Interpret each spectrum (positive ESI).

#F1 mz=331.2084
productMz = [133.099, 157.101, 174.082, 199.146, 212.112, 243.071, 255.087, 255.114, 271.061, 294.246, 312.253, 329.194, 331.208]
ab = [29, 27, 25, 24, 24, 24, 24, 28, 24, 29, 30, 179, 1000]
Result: No annotation. tR 4.4 min.

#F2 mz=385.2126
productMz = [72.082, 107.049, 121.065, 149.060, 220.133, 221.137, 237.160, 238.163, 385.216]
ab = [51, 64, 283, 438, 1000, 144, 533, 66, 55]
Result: The ion is C22H29N2O4+. tR 4.4 min.
Fragment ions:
  72.082 = C4H10N+
  107.049 = C7H7O+
  121.065 = C8H9O+
  149.060 = C9H9O2+
  220.133 = C13H18NO2+
  237.160 = C13H21N2O2+
  385.216 = C22H29N2O4+ (precursor)

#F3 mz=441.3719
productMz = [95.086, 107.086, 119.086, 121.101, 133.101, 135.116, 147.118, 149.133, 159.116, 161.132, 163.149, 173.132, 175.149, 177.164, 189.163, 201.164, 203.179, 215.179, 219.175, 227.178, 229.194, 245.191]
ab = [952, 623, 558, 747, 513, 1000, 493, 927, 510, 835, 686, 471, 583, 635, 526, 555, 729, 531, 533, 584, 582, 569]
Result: C30H48O2, seen as [M+H]+. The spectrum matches Soyaspongenol C, CC1(C)C=CC2(C)CCC3(C)C(=CCC4C5(C)CCC(O)C(C)(CO)C5CCC43C)C2C1 (MSI level 2). tR 7.8 min.
Fragment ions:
  95.086 = C7H11+
  107.086 = C8H11+
  119.086 = C9H11+
  121.101 = C9H13+
  133.101 = C10H13+
  135.116 = C10H15+
  147.118 = C11H15+
  149.133 = C11H17+
  159.116 = C12H15+
  161.132 = C12H17+
  163.149 = C12H19+
  173.132 = C13H17+
  175.149 = C13H19+
  177.164 = C13H21+
  189.163 = C14H21+
  201.164 = C15H21+
  203.179 = C15H23+
  215.179 = C16H23+
  219.175 = C15H23O+
  227.178 = C17H23+

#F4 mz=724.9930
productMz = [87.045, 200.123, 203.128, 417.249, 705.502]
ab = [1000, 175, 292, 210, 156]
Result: Unassigned. tR 9.9 min.

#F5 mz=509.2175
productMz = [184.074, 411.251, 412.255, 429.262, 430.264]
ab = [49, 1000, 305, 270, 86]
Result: Ion C24H38NaO8S+, likely [M+Na]+ of C24H38O8S; structure open. tR 5.0 min.
Chance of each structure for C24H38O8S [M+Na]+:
  CC(CCC(=O)O)C1CCC2C3C(O)CC4CC(OS(=O)(=O)O)CCC4(C)C3CC(=O)C12C (in silico) 13%
  CC(CCC(=O)O)C1CCC2C3C(OS(=O)(=O)O)CC4CC(=O)CCC4(C)C3CC(O)C12C 13%
  CC(CCC(=O)O)C1CCC2C3C(=O)CC4CC(O)CCC4(C)C3CC(OS(=O)(=O)O)C12C (in silico) 3%
  not listed 71%
Fragment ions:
  411.251 = C24H36NaO4+ (loss of H2O4S)
  429.262 = C24H38NaO5+ (loss of SO3)

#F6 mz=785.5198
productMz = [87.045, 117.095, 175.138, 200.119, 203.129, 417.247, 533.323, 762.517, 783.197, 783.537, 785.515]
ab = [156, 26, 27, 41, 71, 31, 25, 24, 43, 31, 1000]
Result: Unassigned. tR 10.2 min.

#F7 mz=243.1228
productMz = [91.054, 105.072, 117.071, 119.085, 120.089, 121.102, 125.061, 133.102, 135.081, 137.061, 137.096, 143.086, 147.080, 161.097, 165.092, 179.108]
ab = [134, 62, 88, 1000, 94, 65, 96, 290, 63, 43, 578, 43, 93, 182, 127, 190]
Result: Ion C12H19O5+, likely [M+H]+ of C12H18O5; structure open. tR 3.8 min.
Fragment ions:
  91.054 = C7H7+
  119.085 = C9H11+
  121.102 = C9H13+
  125.061 = C7H9O2+
  135.081 = C9H11O+
  137.096 = C9H13O+
  143.086 = C11H11+
  147.080 = C10H11O+ (loss of C2H8O4)
  161.097 = C11H13O+ (loss of CH6O4)

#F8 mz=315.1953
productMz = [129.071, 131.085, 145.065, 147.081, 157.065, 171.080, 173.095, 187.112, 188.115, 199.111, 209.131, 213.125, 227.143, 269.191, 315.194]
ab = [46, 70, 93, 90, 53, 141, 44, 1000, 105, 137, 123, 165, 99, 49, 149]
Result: Putatively 1,4a-dimethyl-9-oxo-7-propan-2-yl-3,4,10,10a-tetrahydro-2H-phenanthrene-1-carboxylic acid (C20H26O3, [M+H]+): CC(C)c1ccc2c(c1)C(=O)CC1C(C)(C(=O)O)CCCC21C. tR 6.7 min.
Fragment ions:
  129.071 = C10H9+
  131.085 = C10H11+
  145.065 = C10H9O+
  147.081 = C10H11O+
  157.065 = C11H9O+
  171.080 = C12H11O+
  187.112 = C13H15O+
  199.111 = C14H15O+
  227.143 = C16H19O+ (loss of C4H8O2)
  269.191 = C19H25O+ (loss of CH2O2)
  315.194 = C20H27O3+ (precursor)

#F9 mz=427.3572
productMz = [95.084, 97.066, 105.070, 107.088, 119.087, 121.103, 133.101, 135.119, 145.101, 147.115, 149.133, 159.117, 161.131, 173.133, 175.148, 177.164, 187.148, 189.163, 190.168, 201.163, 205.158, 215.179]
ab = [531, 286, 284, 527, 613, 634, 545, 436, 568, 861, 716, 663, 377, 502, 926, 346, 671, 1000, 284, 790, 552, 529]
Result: The ion is C29H47O2+. tR 7.0 min.
Fragment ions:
  105.070 = C8H9+
  133.101 = C10H13+
  145.101 = C11H13+
  149.133 = C11H17+
  159.117 = C12H15+
  173.133 = C13H17+
  175.148 = C13H19+
  177.164 = C13H21+
  187.148 = C14H19+
  189.163 = C14H21+
  201.163 = C15H21+
  205.158 = C14H21O+
  215.179 = C16H23+

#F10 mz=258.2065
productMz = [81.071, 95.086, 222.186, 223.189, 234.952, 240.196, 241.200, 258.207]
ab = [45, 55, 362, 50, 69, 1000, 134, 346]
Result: Ion C14H28NO3+, likely [M+H]+ of C14H27NO3; structure open. tR 3.7 min.
Chance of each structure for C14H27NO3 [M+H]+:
  CC1NC(CCCCCCCC(=O)O)CCC1O 21%
  not listed 79%
Fragment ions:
  95.086 = C7H11+
  222.186 = C14H24NO+ (loss of 2 H2O)
  240.196 = C14H26NO2+ (loss of H2O)
  258.207 = C14H28NO3+ (precursor)

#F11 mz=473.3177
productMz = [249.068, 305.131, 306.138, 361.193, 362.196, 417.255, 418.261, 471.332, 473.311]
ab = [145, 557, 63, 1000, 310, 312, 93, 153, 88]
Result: Ion C29H46O3P+, likely [M+H]+ of C29H45O3P; structure open. Class: Benzene and substituted derivatives. tR 9.5 min.
Chance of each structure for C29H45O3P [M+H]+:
  CC(C)(C)c1ccc(OP(C)(=O)Oc2ccc(C(C)(C)C)cc2C(C)(C)C)c(C(C)(C)C)c1 25%
  bis(2,4-ditert-butylphenyl) methyl phosphite, COP(Oc1ccc(C(C)(C)C)cc1C(C)(C)C)Oc1ccc(C(C)(C)C)cc1C(C)(C)C 14%
  Cc1cc(C(C)(C)C)c(OP(O)Oc2ccc(C(C)(C)C)cc2C(C)(C)C)c(C(C)(C)C)c1 11%
  not listed 50%
Fragment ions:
  249.068 = C13H14O3P+
  305.131 = C17H22O3P+
  361.193 = C21H30O3P+
  417.255 = C25H38O3P+ (loss of C4H8)

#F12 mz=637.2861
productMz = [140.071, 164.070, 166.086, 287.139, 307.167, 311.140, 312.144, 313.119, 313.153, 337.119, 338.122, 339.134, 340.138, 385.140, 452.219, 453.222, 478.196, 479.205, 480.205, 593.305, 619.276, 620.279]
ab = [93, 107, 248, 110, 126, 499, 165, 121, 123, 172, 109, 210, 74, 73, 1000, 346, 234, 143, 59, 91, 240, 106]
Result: Ion C33H41N4O9+, likely [M+H]+ of C33H40N4O9; structure open. tR 4.0 min.
Chance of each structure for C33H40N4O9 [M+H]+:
  CC1=C(CCC(=O)O)C(=Cc2[nH]c(CC3NC(=O)C(C(O)CO)=C3C)c(C)c2CCC(=O)O)N=C1C=C1NC(=O)C(C)=C1CCO (in silico) 6%
  Cc1c(C=O)[nH]c(Cc2[nH]c3c(c2C)C(=O)C(C(=O)O)C3c2[nH]c(CC3NC(=O)C(CO)C3C)c(C)c2CCC(=O)O)c1CCO (in silico) 4%
  not listed 90%
Fragment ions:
  140.071 = C7H10NO2+
  164.070 = C9H10NO2+
  166.086 = C9H12NO2+
  287.139 = C16H19N2O3+
  307.167 = C16H23N2O4+
  311.140 = C18H19N2O3+
  313.119 = C17H17N2O4+
  313.153 = C18H21N2O3+
  337.119 = C19H17N2O4+
  339.134 = C19H19N2O4+
  385.140 = C20H21N2O6+
  452.219 = C25H30N3O5+
  478.196 = C26H28N3O6+
  619.276 = C33H39N4O8+ (loss of H2O)

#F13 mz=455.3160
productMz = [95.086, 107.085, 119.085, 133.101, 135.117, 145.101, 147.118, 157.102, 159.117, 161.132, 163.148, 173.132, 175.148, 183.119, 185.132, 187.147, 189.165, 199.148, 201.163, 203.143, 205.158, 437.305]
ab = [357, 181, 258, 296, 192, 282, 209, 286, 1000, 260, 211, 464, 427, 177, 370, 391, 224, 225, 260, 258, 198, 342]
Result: The ion is C29H43O4+. tR 5.6 min.
Fragment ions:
  95.086 = C7H11+
  107.085 = C8H11+
  119.085 = C9H11+
  133.101 = C10H13+
  135.117 = C10H15+
  145.101 = C11H13+
  147.118 = C11H15+
  157.102 = C12H13+
  159.117 = C12H15+
  163.148 = C12H19+
  173.132 = C13H17+
  175.148 = C13H19+
  185.132 = C14H17+
  199.148 = C15H19+
  203.143 = C14H19O+
  205.158 = C14H21O+
  437.305 = C29H41O3+ (loss of H2O)

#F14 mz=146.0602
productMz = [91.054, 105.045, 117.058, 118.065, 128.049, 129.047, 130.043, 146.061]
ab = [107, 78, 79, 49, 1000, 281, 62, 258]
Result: The ion is C9H8NO+. Possibly formed in the source. tR 3.6 min.
Fragment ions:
  91.054 = C7H7+ (loss of C2HNO)
  118.065 = C8H8N+ (loss of CO)
  128.049 = C9H6N+ (loss of H2O)
  146.061 = C9H8NO+ (precursor)

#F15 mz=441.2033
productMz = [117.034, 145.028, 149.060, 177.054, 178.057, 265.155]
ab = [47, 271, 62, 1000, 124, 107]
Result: Tentative: Diferuloyl putrescine (C24H28N2O6, [M+H]+), COc1cc(C=CC(=O)NCCCCNC(=O)C=Cc2ccc(O)c(OC)c2)ccc1O, or a close isomer. tR 4.6 min.
Fragment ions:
  117.034 = C8H5O+
  145.028 = C9H5O2+
  149.060 = C9H9O2+
  177.054 = C10H9O3+
  265.155 = C14H21N2O3+

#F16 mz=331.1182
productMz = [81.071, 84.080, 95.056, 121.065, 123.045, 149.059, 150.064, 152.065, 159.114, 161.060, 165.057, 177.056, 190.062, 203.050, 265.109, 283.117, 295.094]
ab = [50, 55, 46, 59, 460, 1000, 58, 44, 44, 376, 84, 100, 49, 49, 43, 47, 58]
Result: Ion C18H19O6+, likely [M+H]+ of C18H18O6; structure open. tR 3.9 min.
Chance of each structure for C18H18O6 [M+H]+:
  3,4-bis[(3,4-dihydroxyphenyl)methyl]oxolan-2-one, O=C1OCC(Cc2ccc(O)c(O)c2)C1Cc1ccc(O)c(O)c1 13%
  O=C1OCC(Cc2cc(O)cc(O)c2)C1Cc1cc(O)cc(O)c1 (in silico) 6%
  not listed 81%
Fragment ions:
  121.065 = C8H9O+
  123.045 = C7H7O2+
  149.059 = C9H9O2+
  161.060 = C10H9O2+

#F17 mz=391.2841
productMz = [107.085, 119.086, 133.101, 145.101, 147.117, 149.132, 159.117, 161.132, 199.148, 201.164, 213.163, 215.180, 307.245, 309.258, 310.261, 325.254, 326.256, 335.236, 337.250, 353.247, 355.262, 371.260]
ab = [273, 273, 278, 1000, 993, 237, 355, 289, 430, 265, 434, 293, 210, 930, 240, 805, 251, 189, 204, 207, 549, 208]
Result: Level 3: C24H38O4 | [M+H]+ | 12-Ketolithocholic acid or isomer | CC(CCC(=O)O)C1CCC2C3CCC4CC(O)CCC4(C)C3CC(=O)C12C. tR 6.2 min.
Fragment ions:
  107.085 = C8H11+
  119.086 = C9H11+
  133.101 = C10H13+
  145.101 = C11H13+
  147.117 = C11H15+
  149.132 = C11H17+
  159.117 = C12H15+
  161.132 = C12H17+
  199.148 = C15H19+
  201.164 = C15H21+
  213.163 = C16H21+
  215.180 = C16H23+
  309.258 = C23H33+ (loss of CH6O4)
  355.262 = C24H35O2+ (loss of 2 H2O)

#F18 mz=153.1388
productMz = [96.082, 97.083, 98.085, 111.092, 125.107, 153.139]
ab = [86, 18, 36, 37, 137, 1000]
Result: The ion is C9H17N2+. tR 12.2 min.
Fragment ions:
  96.082 = C6H10N+ (loss of C3H7N)
  111.092 = C6H11N2+ (loss of C3H6)
  125.107 = C7H13N2+ (loss of C2H4)
  153.139 = C9H17N2+ (precursor)

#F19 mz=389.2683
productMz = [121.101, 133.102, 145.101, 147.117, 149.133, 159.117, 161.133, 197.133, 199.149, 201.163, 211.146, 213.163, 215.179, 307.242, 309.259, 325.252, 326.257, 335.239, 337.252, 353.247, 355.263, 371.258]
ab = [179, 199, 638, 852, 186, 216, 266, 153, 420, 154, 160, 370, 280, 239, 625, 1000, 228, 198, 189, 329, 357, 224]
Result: The ion is C24H37O4+. tR 6.2 min.
Fragment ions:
  121.101 = C9H13+
  133.102 = C10H13+
  145.101 = C11H13+
  147.117 = C11H15+
  149.133 = C11H17+
  159.117 = C12H15+
  161.133 = C12H17+
  197.133 = C15H17+
  199.149 = C15H19+
  213.163 = C16H21+
  215.179 = C16H23+
  307.242 = C23H31+ (loss of CH6O4)
  309.259 = C23H33+ (loss of CH4O4)
  325.252 = C23H33O+ (loss of CH2O2 + H2O)
  335.239 = C24H31O+ (loss of 3 H2O)
  353.247 = C24H33O2+ (loss of 2 H2O)
  371.258 = C24H35O3+ (loss of H2O)

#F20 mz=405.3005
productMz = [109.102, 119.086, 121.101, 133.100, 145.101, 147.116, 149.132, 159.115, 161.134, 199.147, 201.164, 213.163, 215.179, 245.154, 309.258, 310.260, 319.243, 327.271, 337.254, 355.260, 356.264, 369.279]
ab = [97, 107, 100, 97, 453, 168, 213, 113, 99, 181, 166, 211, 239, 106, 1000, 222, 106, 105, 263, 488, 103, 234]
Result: [M+H]+ of methyl (3alpha)-3-hydroxy-12-oxocholan-24-oate (C25H40O4); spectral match. COC(=O)CCC(C)C1CCC2C3CCC4CC(O)CCC4(C)C3CC(=O)C12C. tR 7.0 min.
Fragment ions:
  119.086 = C9H11+
  121.101 = C9H13+
  133.100 = C10H13+
  145.101 = C11H13+
  147.116 = C11H15+
  199.147 = C15H19+
  201.164 = C15H21+
  213.163 = C16H21+
  215.179 = C16H23+
  245.154 = C16H21O2+
  309.258 = C23H33+ (loss of C2H8O4)
  319.243 = C24H31+ (loss of CH10O4)
  337.254 = C24H33O+ (loss of CH8O3)
  369.279 = C25H37O2+ (loss of 2 H2O)

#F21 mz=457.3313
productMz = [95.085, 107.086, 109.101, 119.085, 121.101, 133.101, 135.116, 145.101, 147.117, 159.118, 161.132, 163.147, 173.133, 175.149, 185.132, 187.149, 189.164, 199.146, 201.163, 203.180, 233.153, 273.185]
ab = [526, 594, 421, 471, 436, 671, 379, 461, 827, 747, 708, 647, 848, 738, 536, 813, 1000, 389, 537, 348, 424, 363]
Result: Ion C29H45O4+, likely [M+H]+ of C29H44O4; structure open. tR 5.7 min.
Chance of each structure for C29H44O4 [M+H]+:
  30-Norhederagenin, C=C1CCC2(C(=O)O)CCC3(C)C(=CCC4C5(C)CCC(O)C(C)(CO)C5CCC43C)C2C1 17%
  not listed 83%
Fragment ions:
  95.085 = C7H11+
  107.086 = C8H11+
  109.101 = C8H13+
  119.085 = C9H11+
  121.101 = C9H13+
  133.101 = C10H13+
  135.116 = C10H15+
  145.101 = C11H13+
  147.117 = C11H15+
  159.118 = C12H15+
  161.132 = C12H17+
  163.147 = C12H19+
  173.133 = C13H17+
  175.149 = C13H19+
  185.132 = C14H17+
  187.149 = C14H19+
  189.164 = C14H21+
  201.163 = C15H21+
  203.180 = C15H23+
  233.153 = C15H21O2+
  273.185 = C18H25O2+

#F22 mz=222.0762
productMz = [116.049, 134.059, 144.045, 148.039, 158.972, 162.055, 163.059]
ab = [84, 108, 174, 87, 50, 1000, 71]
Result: Ion C11H12NO4+, likely [M+H]+ of C11H11NO4; structure open. tR 3.8 min.
Chance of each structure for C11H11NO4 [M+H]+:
  Methyl 5-hydroxyoxindole-3-acetate, COC(=O)CC1C(=O)Nc2ccc(O)cc21 11%
  3,5-dihydroxy-3-(2-oxopropyl)-1H-indol-2-one, CC(=O)CC1(O)C(=O)Nc2ccc(O)cc21 5%
  not listed 84%
Fragment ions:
  116.049 = C8H6N+
  144.045 = C9H6NO+ (loss of C2H6O3)
  148.039 = C8H6NO2+ (loss of C3H6O2)
  162.055 = C9H8NO2+ (loss of C2H4O2)

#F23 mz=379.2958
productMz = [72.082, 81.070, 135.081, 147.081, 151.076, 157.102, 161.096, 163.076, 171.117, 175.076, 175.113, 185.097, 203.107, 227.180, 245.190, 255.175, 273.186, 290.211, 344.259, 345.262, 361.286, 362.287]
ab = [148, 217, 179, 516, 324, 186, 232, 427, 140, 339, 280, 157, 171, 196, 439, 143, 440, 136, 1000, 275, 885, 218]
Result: Ion C22H39N2O3+, likely [M+H]+ of C22H38N2O3; structure open. tR 5.3 min.
Fragment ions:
  81.070 = C6H9+
  135.081 = C9H11O+
  147.081 = C10H11O+
  151.076 = C9H11O2+
  157.102 = C12H13+
  161.096 = C11H13O+
  163.076 = C10H11O2+
  171.117 = C13H15+
  175.076 = C11H11O2+
  175.113 = C12H15O+
  185.097 = C13H13O+
  203.107 = C13H15O2+
  245.190 = C17H25O+
  290.211 = C18H28NO2+ (loss of C4H11NO)
  344.259 = C22H34NO2+ (loss of H2O + NH3)
  361.286 = C22H37N2O2+ (loss of H2O)

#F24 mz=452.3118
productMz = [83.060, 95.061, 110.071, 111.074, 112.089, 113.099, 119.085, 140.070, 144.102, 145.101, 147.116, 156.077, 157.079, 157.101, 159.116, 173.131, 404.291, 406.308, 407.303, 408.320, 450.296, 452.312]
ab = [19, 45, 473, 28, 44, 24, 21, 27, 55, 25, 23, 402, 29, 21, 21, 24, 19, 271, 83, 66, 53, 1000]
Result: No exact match. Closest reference: FA 18:2 amide of histidine ([M+H]+ 418.3064), shifted by +34.0055 (+H2O2). Likely C24H41N3O5, observed as [M+H]+. The formula is firmer than the structure. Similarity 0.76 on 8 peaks. tR 4.8 min.
Fragment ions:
  83.060 = C4H7N2+
  95.061 = C5H7N2+
  110.071 = C5H8N3+
  119.085 = C9H11+
  156.077 = C6H10N3O2+
  406.308 = C23H40N3O3+ (loss of CH2O2)
  452.312 = C24H42N3O5+ (precursor)

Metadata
Organism: Mus musculus
Instrument: maXis
Preparation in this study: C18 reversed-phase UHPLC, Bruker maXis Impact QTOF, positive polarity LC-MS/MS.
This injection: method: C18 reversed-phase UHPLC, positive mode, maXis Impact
Project: SEED - Role of type I and type II natural killer T (NKT) cells in NASH (Non-alcoholic steatohepatitis)
Accession: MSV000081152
